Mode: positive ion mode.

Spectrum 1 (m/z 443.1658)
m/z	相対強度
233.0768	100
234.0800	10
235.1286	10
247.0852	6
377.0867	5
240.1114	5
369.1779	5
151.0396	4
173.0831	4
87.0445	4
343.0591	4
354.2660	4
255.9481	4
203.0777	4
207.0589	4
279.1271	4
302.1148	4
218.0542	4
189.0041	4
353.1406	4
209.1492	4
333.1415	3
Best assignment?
The ion is C22H28NaO8+. (p = 0.91). Observed at 276 s.
Annotated peaks: 235.1286 C12H20NaO3+; 233.0768 C11H14NaO4+; 87.0445 C4H7O2+

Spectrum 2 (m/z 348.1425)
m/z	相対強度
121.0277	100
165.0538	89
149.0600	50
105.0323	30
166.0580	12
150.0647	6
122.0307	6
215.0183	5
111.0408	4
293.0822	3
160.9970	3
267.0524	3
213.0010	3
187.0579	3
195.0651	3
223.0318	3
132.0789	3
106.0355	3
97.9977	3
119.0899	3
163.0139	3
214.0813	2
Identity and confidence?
Likely formula C18H18O6 ([M+NH4]+, ion C18H22NO6+). Class: Benzene and substituted derivatives. (p = 0.93). Observed at 332 s.
Candidates for C18H18O6 [M+NH4]+, with the chance of each: O=C(OCCOCCOC(=O)c1ccc(O)cc1)c1ccccc1 (in silico) (12%); O=C(OCCOCCOC(=O)c1ccccc1O)c1ccccc1 (in silico) (4%); O=C(OCCOCCOC(=O)c1cccc(O)c1)c1ccccc1 (in silico) (4%); not listed (80%)
Annotated peaks: 165.0538 C9H9O3+ loss of C9H13NO3; 149.0600 C9H9O2+ loss of C9H13NO4; 121.0277 C7H5O2+; 105.0323 C7H5O+

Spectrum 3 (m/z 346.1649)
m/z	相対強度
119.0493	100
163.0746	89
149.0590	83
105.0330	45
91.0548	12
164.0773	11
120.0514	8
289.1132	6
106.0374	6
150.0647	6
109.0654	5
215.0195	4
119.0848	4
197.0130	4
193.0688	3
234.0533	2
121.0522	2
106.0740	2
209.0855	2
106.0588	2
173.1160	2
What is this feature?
Likely formula C19H20O5 ([M+NH4]+, ion C19H24NO5+). Class: Benzene and substituted derivatives. (p = 0.96). Observed at 404 s.
Candidates for C19H20O5 [M+NH4]+, with the chance of each: 2-(2-benzoyloxyethoxy)ethyl 4-methylbenzoate, Cc1ccc(C(=O)OCCOCCOC(=O)c2ccccc2)cc1 (39%); Cc1cccc(C(=O)OCCOCCOC(=O)c2ccccc2)c1 (in silico) (4%); not listed (57%)
Annotated peaks: 163.0746 C10H11O2+ loss of C9H13NO3; 149.0590 C9H9O2+ loss of C10H15NO3; 119.0493 C8H7O+; 109.0654 C7H9O+; 105.0330 C7H5O+; 91.0548 C7H7+

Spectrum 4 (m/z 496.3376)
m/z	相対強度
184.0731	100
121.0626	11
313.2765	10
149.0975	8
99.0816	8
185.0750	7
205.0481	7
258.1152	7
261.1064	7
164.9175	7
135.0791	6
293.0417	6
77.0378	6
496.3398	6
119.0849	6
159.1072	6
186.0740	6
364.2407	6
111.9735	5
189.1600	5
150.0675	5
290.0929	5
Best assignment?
The ion is C24H51NO7P+. Class: Glycerophospholipids. (p = 0.97). Observed at 406 s.
Annotated peaks: 496.3398 C24H51NO7P+ precursor; 313.2765 C22H35N+•; 184.0731 C5H15NO4P+; 135.0791 C9H11O+; 119.0849 C9H11+; 77.0378 C6H5+

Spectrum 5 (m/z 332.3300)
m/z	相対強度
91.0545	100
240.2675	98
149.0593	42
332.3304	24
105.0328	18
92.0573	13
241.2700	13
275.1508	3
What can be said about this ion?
The ion is C23H42N+. Class: Benzene and substituted derivatives. (p = 1.00). Observed at 440 s.
Annotated peaks: 332.3304 C23H42N+ precursor; 240.2675 C16H34N+ loss of C7H8; 91.0545 C7H7+

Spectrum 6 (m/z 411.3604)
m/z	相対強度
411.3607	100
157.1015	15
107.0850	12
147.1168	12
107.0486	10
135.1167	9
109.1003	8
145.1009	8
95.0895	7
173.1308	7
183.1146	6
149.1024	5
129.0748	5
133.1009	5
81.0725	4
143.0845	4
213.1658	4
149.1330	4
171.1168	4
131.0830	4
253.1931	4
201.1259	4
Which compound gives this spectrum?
The ion is C29H47O+. Class: Steroids and steroid derivatives. (p = 0.96). Observed at 708 s.
Candidates, with the chance of each: 1alpha-Hydroxyvitamin D5, C=C1C(=CC=C2CCCC3(C)C2CCC3C(C)CCC(CC)C(C)C)CC(O)CC1O as [M+H-H2O]+ (5%); Stigmasta-7,22E,25-trien-3beta-ol, C=C(C)C(C=CC(C)C1CCC2C3=CCC4CC(O)CCC4(C)C3CCC21C)CC as [M+H]+ (4%); 22-Dehydroclerosterol, C=C(C)C(C=CC(C)C1CCC2C3CC=C4CC(O)CCC4(C)C3CCC12C)CC as [M+H]+ (3%); not listed (88%)
Annotated peaks: 411.3607 C29H47O+ precursor; 253.1931 C19H25+ loss of C10H22O; 201.1259 C14H17O+; 171.1168 C13H15+; 157.1015 C12H13+; 149.1330 C11H17+; 147.1168 C11H15+; 145.1009 C11H13+; 143.0845 C11H11+; 135.1167 C10H15+; 133.1009 C10H13+; 109.1003 C8H13+; 107.0850 C8H11+; 107.0486 C7H7O+

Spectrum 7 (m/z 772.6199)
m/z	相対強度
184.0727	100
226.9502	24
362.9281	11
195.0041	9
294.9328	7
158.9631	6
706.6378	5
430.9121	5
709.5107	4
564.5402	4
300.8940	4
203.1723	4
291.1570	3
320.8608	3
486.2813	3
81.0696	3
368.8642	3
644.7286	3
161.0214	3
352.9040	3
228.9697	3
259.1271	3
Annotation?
Level 3: PC O-36:2 | C44H86NO7P | [M+H]+. Observed at 794 s.
Annotated peaks: 195.0041 C5H8O6P+; 184.0727 C5H15NO4P+

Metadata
Sample origin: Homo sapiens
MS platform: maXis
Study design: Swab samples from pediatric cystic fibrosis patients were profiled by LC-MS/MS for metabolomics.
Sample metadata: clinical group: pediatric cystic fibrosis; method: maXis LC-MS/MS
Study: Pediatric CF samples
MassIVE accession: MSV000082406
